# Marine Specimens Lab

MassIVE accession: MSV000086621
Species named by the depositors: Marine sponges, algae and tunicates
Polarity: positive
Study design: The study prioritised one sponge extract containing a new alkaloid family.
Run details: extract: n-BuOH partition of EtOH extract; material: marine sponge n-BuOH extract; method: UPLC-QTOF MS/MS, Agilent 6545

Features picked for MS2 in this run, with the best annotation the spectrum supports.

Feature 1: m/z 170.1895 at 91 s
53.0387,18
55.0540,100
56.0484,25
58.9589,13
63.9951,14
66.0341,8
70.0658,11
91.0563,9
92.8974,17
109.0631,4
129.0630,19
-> Ion C11H24N+, likely [M+H]+ of C11H23N; structure open. Estimated probability 0.95.
Annotated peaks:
  m/z 70.0658 C4H8N+
  m/z 56.0484 C3H6N+
  m/z 55.0540 C4H7+
  m/z 53.0387 C4H5+

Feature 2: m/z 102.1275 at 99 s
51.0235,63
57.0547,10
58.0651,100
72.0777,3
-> Ion C6H16N+, likely [M+H]+ of C6H15N; structure open. Likely class: Organonitrogen compounds. Estimated probability 0.97.
Ranked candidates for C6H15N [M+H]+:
  Triethylamine, CCN(CC)CC (30%)
  N,N-dimethylbutylamine, CCCCN(C)C (10%)
  hexylamine, CCCCCCN (6%)
  other (54%)
Annotated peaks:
  m/z 58.0651 C3H8N+ loss of C3H8

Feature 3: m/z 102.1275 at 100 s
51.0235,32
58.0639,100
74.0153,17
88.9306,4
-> Ion C6H16N+, likely [M+H]+ of C6H15N; structure open. Likely class: Organonitrogen compounds. Estimated probability 0.96.
Ranked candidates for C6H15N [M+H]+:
  Triethylamine, CCN(CC)CC (30%)
  Dipropylamine, CCCNCCC (12%)
  1,3-Dimethylbutylamine, CC(C)CC(C)N (11%)
  N,N-dimethylbutylamine, CCCCN(C)C (8%)
  other (39%)
Annotated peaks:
  m/z 58.0639 C3H8N+ loss of C3H8

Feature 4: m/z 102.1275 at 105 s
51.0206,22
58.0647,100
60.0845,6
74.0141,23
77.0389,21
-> Ion C6H16N+, likely [M+H]+ of C6H15N; structure open. Likely class: Organonitrogen compounds. Estimated probability 0.97.
Ranked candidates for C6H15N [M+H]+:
  Triethylamine, CCN(CC)CC (25%)
  1,3-Dimethylbutylamine, CC(C)CC(C)N (14%)
  Dipropylamine, CCCNCCC (11%)
  N,N-dimethylbutylamine, CCCCN(C)C (8%)
  other (42%)
Annotated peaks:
  m/z 58.0647 C3H8N+ loss of C3H8

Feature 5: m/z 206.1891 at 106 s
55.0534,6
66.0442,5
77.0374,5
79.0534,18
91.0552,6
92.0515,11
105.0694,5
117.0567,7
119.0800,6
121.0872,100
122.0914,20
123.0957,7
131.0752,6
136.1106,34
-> Ion C14H24N+, likely [M+H]+ of C14H23N; structure open. Estimated probability 0.92.
Ranked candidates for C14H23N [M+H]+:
  CCC(CC)N(C)c1ccc(C)c(C)c1 (in silico) (11%)
  other (89%)
Annotated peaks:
  m/z 136.1106 C9H14N+ loss of C5H10
  m/z 105.0694 C8H9+
  m/z 91.0552 C7H7+
  m/z 79.0534 C6H7+
  m/z 77.0374 C6H5+
  m/z 55.0534 C4H7+

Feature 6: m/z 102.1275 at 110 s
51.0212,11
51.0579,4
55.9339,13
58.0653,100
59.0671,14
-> Ion C6H16N+, likely [M+H]+ of C6H15N; structure open. Likely class: Organonitrogen compounds. Estimated probability 0.96.
Ranked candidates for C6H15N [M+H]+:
  Triethylamine, CCN(CC)CC (30%)
  Dipropylamine, CCCNCCC (12%)
  1,3-Dimethylbutylamine, CC(C)CC(C)N (10%)
  N,N-dimethylbutylamine, CCCCN(C)C (9%)
  other (39%)
Annotated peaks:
  m/z 58.0653 C3H8N+ loss of C3H8

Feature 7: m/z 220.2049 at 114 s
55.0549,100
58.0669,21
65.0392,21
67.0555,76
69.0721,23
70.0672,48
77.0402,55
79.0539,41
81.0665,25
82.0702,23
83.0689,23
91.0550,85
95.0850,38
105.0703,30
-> Composition C15H26N+; not identified further. Estimated probability 0.97.
Annotated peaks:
  m/z 105.0703 C8H9+
  m/z 95.0850 C7H11+
  m/z 91.0550 C7H7+
  m/z 79.0539 C6H7+
  m/z 67.0555 C5H7+
  m/z 65.0392 C5H5+
  m/z 55.0549 C4H7+

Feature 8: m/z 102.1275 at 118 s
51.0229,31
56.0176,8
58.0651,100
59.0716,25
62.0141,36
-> Ion C6H16N+, likely [M+H]+ of C6H15N; structure open. Likely class: Organonitrogen compounds. Estimated probability 0.95.
Ranked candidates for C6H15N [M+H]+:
  Triethylamine, CCN(CC)CC (25%)
  Dipropylamine, CCCNCCC (10%)
  N,N-dimethylbutylamine, CCCCN(C)C (10%)
  hexylamine, CCCCCCN (9%)
  other (46%)
Annotated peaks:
  m/z 58.0651 C3H8N+ loss of C3H8

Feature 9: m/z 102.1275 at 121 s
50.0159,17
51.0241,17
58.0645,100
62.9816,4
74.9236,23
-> Ion C6H16N+, likely [M+H]+ of C6H15N; structure open. Likely class: Organonitrogen compounds. Estimated probability 0.96.
Ranked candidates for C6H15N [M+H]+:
  Triethylamine, CCN(CC)CC (27%)
  Dipropylamine, CCCNCCC (12%)
  1,3-Dimethylbutylamine, CC(C)CC(C)N (11%)
  N,N-dimethylbutylamine, CCCCN(C)C (9%)
  other (41%)
Annotated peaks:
  m/z 58.0645 C3H8N+ loss of C3H8

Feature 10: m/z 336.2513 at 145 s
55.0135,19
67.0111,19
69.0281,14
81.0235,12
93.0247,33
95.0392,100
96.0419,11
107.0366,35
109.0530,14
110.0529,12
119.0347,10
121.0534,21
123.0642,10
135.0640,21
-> Unassigned.

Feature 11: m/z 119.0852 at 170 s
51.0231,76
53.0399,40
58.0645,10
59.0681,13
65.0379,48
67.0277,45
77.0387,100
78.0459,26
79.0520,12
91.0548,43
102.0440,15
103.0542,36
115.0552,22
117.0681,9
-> Composition C9H11+; not identified further. Estimated probability 0.99.
Annotated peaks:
  m/z 103.0542 C8H7+ loss of CH4
  m/z 91.0548 C7H7+ loss of C2H4
  m/z 77.0387 C6H5+ loss of C3H6
  m/z 65.0379 C5H5+ loss of C4H6
  m/z 53.0399 C4H5+ loss of C5H6
  m/z 51.0231 C4H3+ loss of C5H8

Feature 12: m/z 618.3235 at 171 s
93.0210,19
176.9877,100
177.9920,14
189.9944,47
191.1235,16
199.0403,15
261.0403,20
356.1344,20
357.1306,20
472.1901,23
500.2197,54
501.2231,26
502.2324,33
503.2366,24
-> Unknown.

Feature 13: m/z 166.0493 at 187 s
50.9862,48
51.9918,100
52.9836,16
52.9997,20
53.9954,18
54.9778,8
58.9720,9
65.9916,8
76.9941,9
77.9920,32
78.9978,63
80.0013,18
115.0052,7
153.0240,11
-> Unknown.

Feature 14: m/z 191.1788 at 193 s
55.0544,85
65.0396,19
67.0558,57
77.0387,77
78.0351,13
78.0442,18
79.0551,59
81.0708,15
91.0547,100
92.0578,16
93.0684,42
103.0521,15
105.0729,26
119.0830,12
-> Composition C14H23+; not identified further. Estimated probability 0.99.
Annotated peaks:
  m/z 93.0684 C7H9+ loss of C7H14
  m/z 91.0547 C7H7+
  m/z 81.0708 C6H9+
  m/z 79.0551 C6H7+
  m/z 77.0387 C6H5+
  m/z 65.0396 C5H5+
  m/z 55.0544 C4H7+

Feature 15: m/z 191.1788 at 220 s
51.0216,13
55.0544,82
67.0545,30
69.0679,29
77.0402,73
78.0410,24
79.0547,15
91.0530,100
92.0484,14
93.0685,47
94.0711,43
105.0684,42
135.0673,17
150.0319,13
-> Composition C14H23+; not identified further. Estimated probability 0.93.
Annotated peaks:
  m/z 105.0684 C8H9+ loss of C6H14
  m/z 93.0685 C7H9+ loss of C7H14
  m/z 91.0530 C7H7+
  m/z 79.0547 C6H7+
  m/z 67.0545 C5H7+
  m/z 55.0544 C4H7+
  m/z 51.0216 C4H3+

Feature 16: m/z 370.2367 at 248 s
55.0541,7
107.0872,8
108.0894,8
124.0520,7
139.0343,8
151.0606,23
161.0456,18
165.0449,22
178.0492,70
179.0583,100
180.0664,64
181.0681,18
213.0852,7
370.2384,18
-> Ion C23H32NO3+, likely [M+H]+ of C23H31NO3; structure open. Estimated probability 0.93.
Annotated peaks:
  m/z 370.2384 C23H32NO3+ (precursor)
  m/z 180.0664 C9H10NO3+
  m/z 178.0492 C9H8NO3+
  m/z 55.0541 C4H7+

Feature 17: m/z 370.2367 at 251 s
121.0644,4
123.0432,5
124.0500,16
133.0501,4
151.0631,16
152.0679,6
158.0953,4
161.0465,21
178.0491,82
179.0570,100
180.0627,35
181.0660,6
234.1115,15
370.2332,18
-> Ion C23H32NO3+, likely [M+H]+ of C23H31NO3; structure open. Estimated probability 0.94.
Annotated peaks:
  m/z 370.2332 C23H32NO3+ (precursor)
  m/z 234.1115 C13H16NO3+
  m/z 178.0491 C9H8NO3+
  m/z 158.0953 C11H12N+
  m/z 123.0432 C7H7O2+
  m/z 121.0644 C8H9O+

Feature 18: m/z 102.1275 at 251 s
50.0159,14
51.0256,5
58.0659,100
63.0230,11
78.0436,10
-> Ion C6H16N+, likely [M+H]+ of C6H15N; structure open. Likely class: Organonitrogen compounds. Estimated probability 0.96.
Ranked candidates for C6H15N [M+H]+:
  Triethylamine, CCN(CC)CC (30%)
  Dipropylamine, CCCNCCC (12%)
  1,3-Dimethylbutylamine, CC(C)CC(C)N (11%)
  N,N-dimethylbutylamine, CCCCN(C)C (9%)
  other (38%)
Annotated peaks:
  m/z 58.0659 C3H8N+ loss of C3H8

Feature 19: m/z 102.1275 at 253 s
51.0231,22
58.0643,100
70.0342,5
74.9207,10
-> Ion C6H16N+, likely [M+H]+ of C6H15N; structure open. Likely class: Organonitrogen compounds. Estimated probability 0.96.
Ranked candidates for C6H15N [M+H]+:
  Triethylamine, CCN(CC)CC (30%)
  Dipropylamine, CCCNCCC (11%)
  1,3-Dimethylbutylamine, CC(C)CC(C)N (11%)
  N,N-dimethylbutylamine, CCCCN(C)C (8%)
  other (40%)
Annotated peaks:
  m/z 58.0643 C3H8N+ loss of C3H8

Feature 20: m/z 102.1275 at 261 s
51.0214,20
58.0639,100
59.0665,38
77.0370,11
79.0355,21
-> Ion C6H16N+, likely [M+H]+ of C6H15N; structure open. Likely class: Organonitrogen compounds. Estimated probability 0.93.
Ranked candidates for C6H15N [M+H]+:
  Triethylamine, CCN(CC)CC (25%)
  1,3-Dimethylbutylamine, CC(C)CC(C)N (11%)
  N,N-dimethylbutylamine, CCCCN(C)C (8%)
  other (56%)
Annotated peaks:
  m/z 58.0639 C3H8N+ loss of C3H8

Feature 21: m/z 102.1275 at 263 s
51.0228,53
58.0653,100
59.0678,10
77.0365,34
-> Ion C6H16N+, likely [M+H]+ of C6H15N; structure open. Likely class: Organonitrogen compounds. Estimated probability 0.92.
Ranked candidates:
  Triethylamine, CCN(CC)CC as [M+H]+ (40%)
  trimethyl(propyl)azanium, CCC[N+](C)(C)C as [M]+ (22%)
  N,N-dimethylbutylamine, CCCCN(C)C as [M+H]+ (5%)
  diethyl(dimethyl)azanium, CC[N+](C)(C)CC as [M]+ (4%)
  other (29%)
Annotated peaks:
  m/z 58.0653 C3H8N+ loss of C3H8

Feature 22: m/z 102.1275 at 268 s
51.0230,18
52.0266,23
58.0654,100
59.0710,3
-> Ion C6H16N+, likely [M+H]+ of C6H15N; structure open. Likely class: Organonitrogen compounds. Estimated probability 0.96.
Ranked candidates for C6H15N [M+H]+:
  Triethylamine, CCN(CC)CC (27%)
  Dipropylamine, CCCNCCC (10%)
  1,3-Dimethylbutylamine, CC(C)CC(C)N (10%)
  N,N-dimethylbutylamine, CCCCN(C)C (7%)
  other (46%)
Annotated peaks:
  m/z 58.0654 C3H8N+ loss of C3H8

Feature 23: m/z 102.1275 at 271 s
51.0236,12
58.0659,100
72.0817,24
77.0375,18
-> Ion C6H16N+, likely [M+H]+ of C6H15N; structure open. Likely class: Organonitrogen compounds. Estimated probability 0.97.
Ranked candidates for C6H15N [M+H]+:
  Triethylamine, CCN(CC)CC (30%)
  hexylamine, CCCCCCN (7%)
  N,N-dimethylbutylamine, CCCCN(C)C (5%)
  other (58%)
Annotated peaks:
  m/z 72.0817 C4H10N+ loss of C2H6
  m/z 58.0659 C3H8N+ loss of C3H8

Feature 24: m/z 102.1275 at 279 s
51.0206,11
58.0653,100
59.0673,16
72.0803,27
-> Ion C6H16N+, likely [M+H]+ of C6H15N; structure open. Likely class: Organonitrogen compounds. Estimated probability 0.97.
Ranked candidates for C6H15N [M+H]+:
  Triethylamine, CCN(CC)CC (30%)
  hexylamine, CCCCCCN (10%)
  N,N-dimethylbutylamine, CCCCN(C)C (6%)
  other (54%)
Annotated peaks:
  m/z 72.0803 C4H10N+ loss of C2H6
  m/z 58.0653 C3H8N+ loss of C3H8

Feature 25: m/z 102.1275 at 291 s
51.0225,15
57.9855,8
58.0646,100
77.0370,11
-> Ion C6H16N+, likely [M+H]+ of C6H15N; structure open. Likely class: Organonitrogen compounds. Estimated probability 0.96.
Ranked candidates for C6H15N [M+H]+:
  Triethylamine, CCN(CC)CC (30%)
  1,3-Dimethylbutylamine, CC(C)CC(C)N (11%)
  Dipropylamine, CCCNCCC (10%)
  N,N-dimethylbutylamine, CCCCN(C)C (8%)
  hexylamine, CCCCCCN (6%)
  other (35%)
Annotated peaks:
  m/z 58.0646 C3H8N+ loss of C3H8

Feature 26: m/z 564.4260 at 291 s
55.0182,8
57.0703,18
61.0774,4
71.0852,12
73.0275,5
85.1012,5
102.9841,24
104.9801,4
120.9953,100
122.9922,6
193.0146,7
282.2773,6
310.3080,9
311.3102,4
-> Ion C30H62NO6S+, likely [M+NH4]+ of C30H58O6S; structure open. Estimated probability 0.94.
Ranked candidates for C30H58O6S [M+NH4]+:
  Propanoic acid, 3,3'-sulfonylbis-, didodecyl ester, CCCCCCCCCCCCOC(=O)CCS(=O)(=O)CCC(=O)OCCCCCCCCCCCC (17%)
  CCCCCCCCCCC(C)OC(=O)CCS(=O)(=O)CCC(=O)OC(C)CCCCCCCCCC (in silico) (3%)
  other (80%)
Annotated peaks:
  m/z 310.3080 C20H40NO+
  m/z 282.2773 C18H36NO+
  m/z 122.9922 C2H3O6+
  m/z 120.9953 C3H5O3S+
  m/z 102.9841 C3H3O2S+
  m/z 85.1012 C6H13+
  m/z 73.0275 C3H5O2+
  m/z 71.0852 C5H11+
  m/z 57.0703 C4H9+
  m/z 55.0182 C3H3O+

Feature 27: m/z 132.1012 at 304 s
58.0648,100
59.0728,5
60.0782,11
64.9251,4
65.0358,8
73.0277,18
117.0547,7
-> Composition C6H14NO2+; not identified further. Estimated probability 1.00.
Ranked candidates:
  Beta-alanine betaine, C[N+](C)(C)CCC(=O)[O-] as [M]+ (26%)
  Alanine betaine, CC(C(=O)[O-])[N+](C)(C)C as [M+H]+ (6%)
  (3-hydroxy-2-oxopropyl)-trimethylazanium, C[N+](C)(C)CC(=O)CO as [M]+ (6%)
  (2-methoxy-2-oxoethyl)-trimethylazanium, COC(=O)C[N+](C)(C)C as [M]+ (4%)
  other (58%)
Annotated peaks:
  m/z 73.0277 C3H5O2+ loss of C3H9N
  m/z 58.0648 C3H8N+ loss of C3H6O2

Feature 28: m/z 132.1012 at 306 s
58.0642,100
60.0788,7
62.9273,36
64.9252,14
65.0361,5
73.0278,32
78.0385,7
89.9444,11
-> Composition C6H14NO2+; not identified further. Estimated probability 1.00.
Ranked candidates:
  Beta-alanine betaine, C[N+](C)(C)CCC(=O)[O-] as [M]+ (26%)
  Alanine betaine, CC(C(=O)[O-])[N+](C)(C)C as [M+H]+ (6%)
  (3-hydroxy-2-oxopropyl)-trimethylazanium, C[N+](C)(C)CC(=O)CO as [M]+ (6%)
  (2-methoxy-2-oxoethyl)-trimethylazanium, COC(=O)C[N+](C)(C)C as [M]+ (4%)
  other (58%)
Annotated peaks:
  m/z 73.0278 C3H5O2+ loss of C3H9N
  m/z 58.0642 C3H8N+ loss of C3H6O2

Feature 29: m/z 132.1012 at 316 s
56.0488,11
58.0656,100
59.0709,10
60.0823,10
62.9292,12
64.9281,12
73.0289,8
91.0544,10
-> Composition C6H14NO2+; not identified further. Estimated probability 1.00.
Ranked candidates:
  Beta-alanine betaine, C[N+](C)(C)CCC(=O)[O-] as [M]+ (26%)
  Alanine betaine, CC(C(=O)[O-])[N+](C)(C)C as [M+H]+ (6%)
  (3-hydroxy-2-oxopropyl)-trimethylazanium, C[N+](C)(C)CC(=O)CO as [M]+ (6%)
  (2-methoxy-2-oxoethyl)-trimethylazanium, COC(=O)C[N+](C)(C)C as [M]+ (4%)
  other (58%)
Annotated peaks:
  m/z 73.0289 C3H5O2+ loss of C3H9N
  m/z 58.0656 C3H8N+ loss of C3H6O2
  m/z 56.0488 C3H6N+ loss of C3H8O2

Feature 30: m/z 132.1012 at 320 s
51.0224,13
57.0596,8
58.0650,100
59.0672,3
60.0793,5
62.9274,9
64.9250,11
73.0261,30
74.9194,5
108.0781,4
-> Composition C6H14NO2+; not identified further. Estimated probability 1.00.
Ranked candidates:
  Beta-alanine betaine, C[N+](C)(C)CCC(=O)[O-] as [M]+ (26%)
  Alanine betaine, CC(C(=O)[O-])[N+](C)(C)C as [M+H]+ (6%)
  (3-hydroxy-2-oxopropyl)-trimethylazanium, C[N+](C)(C)CC(=O)CO as [M]+ (6%)
  (2-methoxy-2-oxoethyl)-trimethylazanium, COC(=O)C[N+](C)(C)C as [M]+ (4%)
  other (58%)
Annotated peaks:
  m/z 60.0793 C3H10N+ loss of C3H4O2
  m/z 58.0650 C3H8N+ loss of C3H6O2
  m/z 51.0224 C4H3+ loss of C2H11NO2
